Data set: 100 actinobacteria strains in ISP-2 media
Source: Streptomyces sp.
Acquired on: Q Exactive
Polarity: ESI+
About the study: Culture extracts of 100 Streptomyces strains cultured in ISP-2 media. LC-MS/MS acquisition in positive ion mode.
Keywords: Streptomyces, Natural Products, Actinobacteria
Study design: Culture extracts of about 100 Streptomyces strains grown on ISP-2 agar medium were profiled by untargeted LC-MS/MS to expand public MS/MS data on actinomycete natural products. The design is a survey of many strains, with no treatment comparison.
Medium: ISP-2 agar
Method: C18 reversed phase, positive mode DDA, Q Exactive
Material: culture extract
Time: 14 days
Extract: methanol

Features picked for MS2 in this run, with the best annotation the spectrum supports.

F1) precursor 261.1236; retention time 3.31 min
144.0809 <1.000> C10H10N+
145.0842 <0.048>
156.0810 <0.031>
173.1075 <0.199> C11H13N2+
184.0758 <0.040> C12H10NO+
201.1024 <0.078> C12H13N2O+
202.0864 <0.208> C12H12NO2+
215.1181 <0.325> C13H15N2O+
225.1024 <0.039>
243.1131 <0.026>
What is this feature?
C14H17N2O3+; most likely C14H16N2O3 as [M+H]+. No structure assigned. Confidence 0.99.

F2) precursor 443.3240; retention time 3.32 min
132.1022 <0.065> C6H14NO2+
171.1494 <0.763> C9H19N2O+
199.1443 <1.000> C10H19N2O2+
200.1479 <0.071>
201.1236 <0.302>
213.1601 <0.075> C11H21N2O2+
243.1342 <0.311> C11H19N2O4+
245.1863 <0.898> C12H25N2O3+
246.1899 <0.060>
312.2286 <0.091> C16H30N3O3+
Annotation?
C22H43N4O5+; most likely C22H42N4O5 as [M+H]+. No structure assigned. Confidence 0.95.

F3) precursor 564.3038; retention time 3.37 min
143.1181 <0.225> C7H15N2O+
166.0864 <0.079> C9H12NO2+
171.1130 <0.284> C8H15N2O2+
201.1235 <0.631>
202.1272 <0.081>
229.1186 <0.147> C10H17N2O4+
286.1400 <1.000> C12H20N3O5+
287.1436 <0.084>
345.2287 <0.057>
371.2294 <0.121> C17H31N4O5+
Annotation?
C27H42N5O8+; most likely C27H41N5O8 as [M+H]+. No structure assigned. Likely class: Polypeptides. Confidence 0.97.

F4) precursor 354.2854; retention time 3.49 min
117.0912 <1.000> C6H13O2+
175.1331 <0.381> C9H19O3+
193.1435 <0.106> C9H21O4+
201.1233 <0.061>
233.1750 <0.076>
309.2275 <0.425> C15H33O6+
334.6824 <0.070>
344.1809 <0.061>
344.6832 <0.121>
345.1819 <0.066>
Identity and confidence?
C17H40NO6+; most likely C17H36O6 as [M+NH4]+. No structure assigned. Likely class: Organooxygen compounds. Confidence 0.94.
Structure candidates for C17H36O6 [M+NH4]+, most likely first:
CCOCC(C)OCC(C)OCC(C)OCC(C)OCC(C)O 0.43
CCOC(C)COC(C)COC(C)COC(C)COC(C)CO 0.11
CCOCCCOCCCOCCCOCCCOCCCO (in silico) 0.03
none of these 0.43

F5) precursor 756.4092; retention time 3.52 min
438.1813 <0.035>
439.1888 <0.015>
538.2814 <0.081>
620.2872 <0.070> C39H41FN2O2S+•
638.2975 <0.041> C37H41FN5O2S+
720.3888 <0.023> C42H51FN7OS+
721.3724 <0.022> C42H50FN6O2S+
738.3980 <0.414> C42H53FN7O2S+
739.3998 <0.101>
756.4084 <1.000> C42H55FN7O3S+ (precursor)
What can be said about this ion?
Level 4: C42H54FN7O3S | [M+H]+.

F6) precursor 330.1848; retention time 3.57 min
131.0275 <0.155> C4H7N2OS+
153.1024 <0.078> C8H13N2O+
156.0844 <0.053> C8H14NS+
199.0901 <1.000> C9H15N2OS+
200.0937 <0.050>
227.0851 <0.044> C10H15N2O2S+
245.0957 <0.601> C10H17N2O3S+
246.0993 <0.037>
313.1582 <0.106> C15H25N2O3S+
330.1848 <0.250> C15H28N3O3S+ (precursor)
Identity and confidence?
Best ion formula, uncertain: C15H28N3O3S+. Confidence 0.81.

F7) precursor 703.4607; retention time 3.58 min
173.1287 <0.101> C8H17N2O2+
201.1235 <1.000>
217.1186 <0.196>
219.1342 <0.169>
325.2125 <0.239>
335.1969 <0.309>
343.2231 <0.176>
353.2075 <0.167>
361.2449 <0.424> C16H33N4O5+
401.2399 <0.195>
Which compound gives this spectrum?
C33H63N6O10+; most likely C33H62N6O10 as [M+H]+. No structure assigned. Likely class: Fatty Acyls. Confidence 0.96.

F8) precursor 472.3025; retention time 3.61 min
118.0864 <0.164> C5H12NO2+
173.1286 <0.195> C8H17N2O2+
201.1235 <0.376>
219.1343 <1.000> C9H19N2O4+
226.1804 <0.101> C13H24NO2+
236.1648 <0.089> C14H22NO2+
254.1754 <0.070> C14H24NO3+
284.1608 <0.427> C13H22N3O4+
337.2125 <0.077> C18H29N2O4+
436.2812 <0.212> C23H38N3O5+
Identity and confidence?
C23H42N3O7+; most likely C23H41N3O7 as [M+H]+. No structure assigned. Confidence 0.96.
